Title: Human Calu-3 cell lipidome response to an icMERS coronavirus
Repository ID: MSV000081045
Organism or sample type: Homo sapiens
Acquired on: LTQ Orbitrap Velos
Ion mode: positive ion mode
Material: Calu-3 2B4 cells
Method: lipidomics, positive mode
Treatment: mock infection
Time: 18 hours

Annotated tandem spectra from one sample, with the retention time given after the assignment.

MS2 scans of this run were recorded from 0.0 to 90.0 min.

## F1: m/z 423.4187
>25%	369.3725 [C24H49O2+]; 423.4192 [C28H55O2+ precursor]
5-25%	95.0852 [C7H11+]; 97.1008 [C7H13+]; 109.1009 [C8H13+]; 111.1166 [C8H15+]; 123.1167 [C9H15+]
<5%	103.0750 [C5H11O2+]; 125.0959; 125.1323; 135.1168 [C10H15+]; 137.1323 [C10H17+]; 139.1116 [C9H15O+]; 149.1323 [C11H17+]; 153.1274 [C10H17O+]; 163.1478; 167.1429; 333.3510; 349.3463 [C24H45O+]; 351.3618 [C24H47O+]
Result: Level 4: C28H55O2+. Observed at 57.9 min.

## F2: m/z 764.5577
>25%	184.0731 [C5H15NO4P+]; 387.2888 [C25H39O3+]
5-25%	91.0538 [C7H7+]; 93.0694 [C7H9+]; 95.0852 [C7H11+]; 119.0854 [C9H11+]; 121.1009 [C9H13+]; 133.1011 [C10H13+]; 185.0767; 186.0774; 280.2995 [C19H38N+]; 361.2733 [C23H37O3+]; 378.2765 [C19H41NO4P+]; 404.2915 [C21H43NO4P+]
<5%	105.0695 [C8H9+]; 107.0853 [C8H11+]; 109.1007; 117.0698; 131.0854 [C10H11+]; 135.1169; 145.1010; 147.1165; 203.1793; 306.3153 [C21H40N+]
Result: Lipid: PC O-36:6 (C44H78NO7P, [M+H]+). Observed at 57.0 min.

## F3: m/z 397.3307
>25%	307.2631 [C20H35O2+]; 325.2735 [C20H37O3+]; 343.2836 [C20H39O4+]; 397.3307 [C24H45O4+ precursor]
5-25%	95.0851 [C7H11+]; 109.1009 [C8H13+]; 123.1166 [C9H15+]; 135.1165 [C10H15+]; 261.2576 [C19H33+]; 279.2678 [C19H35O+]; 289.2522; 305.2469; 379.3206 [C24H43O3+]
<5%	97.1007 [C7H13+]; 121.1009; 137.1321 [C10H17+]; 139.1118 [C9H15O+]; 143.1065; 149.1326 [C11H17+]; 153.1269; 163.1483; 167.1431 [C11H19O+]; 177.1637; 181.1586; 185.1544; 195.1742 [C13H23O+]; 209.1903; 223.0527; 361.3093 [C24H41O2+]
Result: Ion formula C24H45O4+; adduct and structure open. Confidence 0.95. Observed at 39.0 min.
Candidates for C24H44O4 [M+H]+, with the chance of each: 1,6-dioxacyclohexacosane-7,26-dione, O=C1CCCCCCCCCCCCCCCCCCC(=O)OCCCCO1, p=0.11; something else, p=0.89

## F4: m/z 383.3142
>25%	95.0852 [C7H11+]; 247.2420 [C18H31+]; 265.2523 [C18H33O+]; 293.2474 [C19H33O2+]; 311.2578 [C19H35O3+]; 329.2682 [C19H37O4+]; 383.3160 [C23H43O4+ precursor]
5-25%	97.1008 [C7H13+]; 109.1009 [C8H13+]; 111.1164 [C8H15+]; 121.1011 [C9H13+]; 123.1167 [C9H15+]; 125.0959 [C8H13O+]; 135.1168 [C10H15+]; 137.1323 [C10H17+]; 139.1118 [C9H15O+]; 149.1323 [C11H17+]; 153.1274 [C10H17O+]; 161.1324 [C12H17+]; 163.1480 [C12H19+]; 167.1430 [C11H19O+]; 175.1481 [C13H19+]; 177.1635 [C13H21+]; 181.1586 [C12H21O+]; 191.1793 [C14H23+]; 193.1584 [C13H21O+]; 195.1745 [C13H23O+]; 209.1900 [C14H25O+]; 275.2362; 282.3150; 283.3173; 291.2314; 324.3327; 327.0773; 355.3759; 365.3042 [C23H41O3+]
Result: Ion formula C23H43O4+; adduct and structure open. Confidence 0.98. Observed at 35.0 min.

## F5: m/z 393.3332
>25%	95.0852 [C7H11+]; 97.1008 [C7H13+]; 109.1009 [C8H13+]; 111.1165 [C8H15+]; 123.1167 [C9H15+]; 137.1323 [C10H17+]; 151.1479 [C11H19+]; 393.3362 [C25H45O3+ precursor]
5-25%	107.0857 [C8H11+]; 113.0596; 121.1008 [C9H13+]; 123.0807; 125.1328 [C9H17+]; 133.1011 [C10H13+]; 135.1169 [C10H15+]; 137.0956; 141.0916; 147.1170 [C11H15+]; 149.1321 [C11H17+]; 161.1331 [C12H17+]; 163.1470 [C12H19+]; 165.1275 [C11H17O+]; 165.1635 [C12H21+]; 175.1477 [C13H19+]; 179.1440; 179.1791; 183.1381; 189.1632 [C14H21+]; 193.1594; 203.1793 [C15H23+]; 207.1741 [C14H23O+]; 217.0162; 221.1907; 357.3514; 375.3612; 376.2575
Result: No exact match. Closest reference: MG 18:1 ([M+H-H2O]+ 339.2894), shifted by +54.0470 (+C4H6). (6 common, 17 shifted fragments) Ion formula C25H45O3+. The scaffold is a hypothesis. Observed at 45.4 min.

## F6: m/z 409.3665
>25%	97.1009 [C7H13+]; 111.1166 [C8H15+]; 309.3149 [C21H41O+]; 319.2991 [C22H39O+]; 337.3098 [C22H41O2+]; 355.3206 [C22H43O3+]; 409.3672 [C26H49O3+ precursor]
5-25%	95.0851 [C7H11+]; 99.0916; 109.1009 [C8H13+]; 121.1009 [C9H13+]; 123.1165 [C9H15+]; 125.0957 [C8H13O+]; 125.1323 [C9H17+]; 135.1170 [C10H15+]; 137.1323 [C10H17+]; 139.1122 [C9H15O+]; 140.1435; 149.1323 [C11H17+]; 151.1122 [C10H15O+]; 151.1483 [C11H19+]; 153.1271 [C10H17O+]; 161.1323 [C12H17+]; 163.1478 [C12H19+]; 179.1429 [C12H19O+]; 189.1638 [C14H21+]; 193.1592 [C13H21O+]; 207.1749 [C14H23O+]; 219.2107 [C16H27+]; 223.2053 [C15H27O+]; 237.2222; 263.2383; 291.3039 [C21H39+]; 301.2889; 353.2469; 391.3603
Result: Ion formula C26H49O3+; adduct and structure open. Confidence 0.93. Observed at 29.7 min.

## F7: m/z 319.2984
>25%	319.2990 [C22H39O+ precursor]
5-25%	95.0851 [C7H11+]; 109.1009 [C8H13+]; 123.1167 [C9H15+]; 137.1323 [C10H17+]; 301.2886 [C22H37+]
<5%	93.0696 [C7H9+]; 97.1008 [C7H13+]; 105.0695 [C8H9+]; 107.0854 [C8H11+]; 111.1165 [C8H15+]; 119.0854 [C9H11+]; 121.1011 [C9H13+]; 133.1008 [C10H13+]; 135.1167 [C10H15+]; 147.1166 [C11H15+]; 149.1325 [C11H17+]; 151.1480 [C11H19+]; 161.1326 [C12H17+]; 163.1482 [C12H19+]; 165.1637 [C12H21+]; 175.1477 [C13H19+]; 177.1645 [C13H21+]; 179.1796 [C13H23+]; 189.1641 [C14H21+]; 191.1792 [C14H23+]; 193.1953 [C14H25+]; 205.1943 [C15H25+]; 207.1735 [C14H23O+]; 217.1945 [C16H25+]; 219.2095; 221.1891; 221.2262 [C16H29+]; 235.2056 [C16H27O+]; 249.2214; 263.2372 [C18H31O+]
Result: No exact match. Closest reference: FA 18:2 ([M+H-H2O]+ 263.2369), shifted by +56.0626 (+C4H8). 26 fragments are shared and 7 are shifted. That gives C22H39O+. Reads as C4H8 more (longer chain). Treat the relationship as a lead only. Observed at 31.9 min.

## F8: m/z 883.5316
>25%	293.2264 [C22H29+]; 311.2365 [C22H31O+]; 313.2732 [C19H37O3+]; 367.2608 [C18H40O5P+]; 623.5027
5-25%	101.9011; 184.0743; 199.1463; 227.1776; 269.2250 [C20H29+]; 283.0194; 283.2404; 352.8204; 385.2755; 505.8361; 554.8304; 641.5084; 711.1321
<5%	95.0852 [C7H11+]; 116.8362; 125.8659; 129.0069; 203.0627; 393.2164; 571.1085; 594.9843; 680.1160
Result: [M+H]+ of PI 38:6, C47H79O13P. Confidence 0.94. Observed at 43.2 min.

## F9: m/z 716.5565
>25%	184.0731 [C5H15NO4P+]; 325.2733 [C20H37O3+]; 339.2888 [C21H39O3+]
5-25%	95.0851 [C7H11+]; 97.1008 [C7H13+]; 121.1010 [C9H13+]; 135.1167 [C10H15+]; 280.2996 [C19H38N+]; 294.3150 [C20H40N+]; 353.3044 [C22H41O3+]; 378.2763 [C19H41NO4P+]; 392.2916 [C20H43NO4P+]
<5%	109.1009 [C8H13+]; 149.1322 [C11H17+]; 265.2522
Result: Ion C40H79NO7P+, likely [M+H]+ of C40H78NO7P; structure open. Class: Glycerophospholipids. Confidence 0.98. Observed at 59.7 min.

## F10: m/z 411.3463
>25%	217.0176; 293.2834 [C20H37O+]; 303.2678; 321.2785 [C21H37O2+]; 339.2886 [C21H39O3+]; 357.2991 [C21H41O4+]; 411.3469 [C25H47O4+ precursor]
5-25%	95.0851 [C7H11+]; 97.1007 [C7H13+]; 109.1008 [C8H13+]; 111.1165 [C8H15+]; 121.1009 [C9H13+]; 123.1167 [C9H15+]; 125.0956 [C8H13O+]; 129.0911 [C7H13O2+]; 135.1167 [C10H15+]; 137.1322 [C10H17+]; 139.1118 [C9H15O+]; 143.1058 [C8H15O2+]; 149.1321 [C11H17+]; 153.1274 [C10H17O+]; 163.1479 [C12H19+]; 167.1432 [C11H19O+]; 171.1377 [C10H19O2+]; 177.1632 [C13H21+]; 181.1586 [C12H21O+]; 195.1740 [C13H23O+]; 205.1940 [C15H25+]; 209.1905 [C14H25O+]; 213.1855 [C13H25O2+]; 223.2055 [C15H27O+]; 243.1731; 275.2727 [C20H35+]; 319.2628; 355.2625; 393.3367 [C25H45O3+]
Result: Best ion formula, uncertain: C25H47O4+. Confidence 0.74. Observed at 43.7 min.

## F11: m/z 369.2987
>25%	233.2261 [C17H29+]; 251.2366 [C17H31O+]; 279.2314 [C18H31O2+]; 297.2421 [C18H33O3+]; 315.2523 [C18H35O4+]; 369.2993 [C22H41O4+ precursor]
5-25%	95.0851 [C7H11+]; 97.1007 [C7H13+]; 109.1008 [C8H13+]; 121.1010 [C9H13+]; 123.1166 [C9H15+]; 125.0961 [C8H13O+]; 135.1166 [C10H15+]; 137.1325 [C10H17+]; 139.1115 [C9H15O+]; 149.1321 [C11H17+]; 153.1271 [C10H17O+]; 163.1479 [C12H19+]; 167.1429 [C11H19O+]; 177.1633 [C13H21+]; 179.1423 [C12H19O+]; 181.1584 [C12H21O+]; 195.1740 [C13H23O+]; 261.2211; 324.3262; 351.2892 [C22H39O3+]
<5%	111.1167; 129.0909 [C7H13O2+]; 161.1322 [C12H17+]; 171.1375; 199.1689; 269.2474; 277.2162; 333.2783 [C22H37O2+]; 341.3600; 351.3449
Result: Ion formula C22H41O4+; adduct and structure open. Confidence 0.92. Observed at 31.4 min.
Candidates, with the chance of each: 1,6-dioxacyclotetracosane-7,24-dione, O=C1CCCCCCCCCCCCCCCCC(=O)OCCCCO1 as [M+H]+, p=0.25; O=C(O)CCCCCCCCCCCCCCCCC(=O)OCCCCO as [M+H-H2O]+ (in silico), p=0.04; something else, p=0.71

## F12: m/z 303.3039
>25%	303.3043 [C22H39+ precursor]
5-25%	95.0852 [C7H11+]; 121.1010 [C9H13+]; 135.1167 [C10H15+]; 149.1323 [C11H17+]; 163.1480 [C12H19+]
<5%	93.0695 [C7H9+]; 97.1009 [C7H13+]; 107.0853 [C8H11+]; 109.1009 [C8H13+]; 111.1166 [C8H15+]; 123.1166 [C9H15+]; 137.1323 [C10H17+]; 151.1479 [C11H19+]; 165.1636 [C12H21+]; 177.1637 [C13H21+]; 179.1794; 191.1793 [C14H23+]; 193.1948 [C14H25+]; 205.1950 [C15H25+]; 207.2106 [C15H27+]; 219.2106 [C16H27+]; 221.2263 [C16H29+]; 233.2263 [C17H29+]; 247.2419 [C18H31+]; 261.2574 [C19H33+]
Result: Ion formula C22H39+; adduct and structure open. Confidence 1.00. Observed at 37.5 min.

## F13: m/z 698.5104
>25%	335.2573 [C21H35O3+]; 364.2605 [C18H39NO4P+]
5-25%	93.0695 [C7H9+]; 95.0851 [C7H11+]; 107.0852 [C8H11+]; 121.1009 [C9H13+]; 129.0543 [C6H9O3+]; 135.1166 [C10H15+]; 177.1637 [C13H21+]; 243.2103 [C18H27+]; 266.2839 [C18H36N+]; 309.2418 [C19H33O3+]
<5%	109.1008 [C8H13+]; 131.0851 [C10H11+]; 133.1007; 159.1169 [C12H15+]; 163.1476; 173.1321; 261.2206
Result: Ion formula C39H73NO7P+; adduct and structure open. Class: Glycerophospholipids. Confidence 0.99. Observed at 54.6 min.

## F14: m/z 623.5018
>25%	91.0538 [C7H7+]; 93.0695 [C7H9+]; 95.0852 [C7H11+]; 105.0696 [C8H9+]; 109.1009 [C8H13+]; 117.0696 [C9H9+]; 119.0854 [C9H11+]; 131.0854 [C10H11+]; 623.5027 [C41H67O4+ precursor]
5-25%	97.1007 [C7H13+]; 107.0853 [C8H11+]; 121.1010 [C9H13+]; 123.1166 [C9H15+]; 129.0697 [C10H9+]; 133.1011 [C10H13+]; 137.1323 [C10H17+]; 143.0852 [C11H11+]; 145.1011 [C11H13+]; 147.1167 [C11H15+]; 157.1011 [C12H13+]; 159.1164 [C12H15+]; 161.1321 [C12H17+]; 169.1015 [C13H13+]; 171.1161 [C13H15+]; 173.1319 [C13H17+]; 183.1174 [C14H15+]; 185.1317 [C14H17+]; 199.1476 [C15H19+]; 201.1638 [C15H21+]; 239.2363 [C16H31O+]; 313.2731 [C19H37O3+]
<5%	105.0444; 151.1481 [C11H19+]; 155.0856 [C12H11+]; 213.1635 [C16H21+]; 511.1872
Result: Ion C41H67O4+, likely [M+H-H2O]+ of C41H68O5; structure open. Class: Glycerolipids. Confidence 0.96. Observed at 42.5 min.

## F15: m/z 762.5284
>25%	184.0732 [C5H15NO4P+]
5-25%	185.0768; 577.5182 [C37H69O4+]; 621.4871
<5%	186.0779
Result: Ion C40H77NO10P+, likely [M+H]+ of C40H76NO10P; structure open. Class: Glycerophospholipids. Confidence 0.97. Observed at 49.3 min.

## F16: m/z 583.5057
>25%	93.0695 [C7H9+]; 95.0852 [C7H11+]; 121.1010 [C9H13+]; 279.2679 [C19H35O+]; 583.5084 [C39H67O3+ precursor]
5-25%	91.0539 [C7H7+]; 97.0645 [C6H9O+]; 97.1009 [C7H13+]; 105.0697 [C8H9+]; 107.0853 [C8H11+]; 109.1010 [C8H13+]; 111.1167 [C8H15+]; 117.0698 [C9H9+]; 119.0855 [C9H11+]; 123.1169 [C9H15+]; 131.0851 [C10H11+]; 133.1011 [C10H13+]; 135.1168 [C10H15+]; 145.1012 [C11H13+]; 147.1169 [C11H15+]; 149.1324 [C11H17+]; 203.1794 [C15H23+]; 285.2210 [C20H29O+]; 491.4643
<5%	129.0690; 143.0865; 159.1170; 161.1323 [C12H17+]; 163.1473 [C12H19+]; 171.1166 [C13H15+]; 175.1478 [C13H19+]; 185.1324; 187.1482; 471.3023; 509.4707 [C36H61O+]; 565.4978 [C39H65O2+]
Result: Best ion formula, uncertain: C39H67O3+. Confidence 0.51. Observed at 55.4 min.

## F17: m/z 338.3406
>25%	256.2632 [C16H34NO+]; 338.3413 [C22H44NO+ precursor]
5-25%	282.2790 [C18H36NO+]
<5%	97.1010 [C7H13+]; 149.1321; 247.2421; 265.2522 [C18H33O+]; 321.3146
Result: Ion C22H44NO+, likely [M+H]+ of C22H43NO; structure open. Confidence 0.98. Observed at 33.8 min.
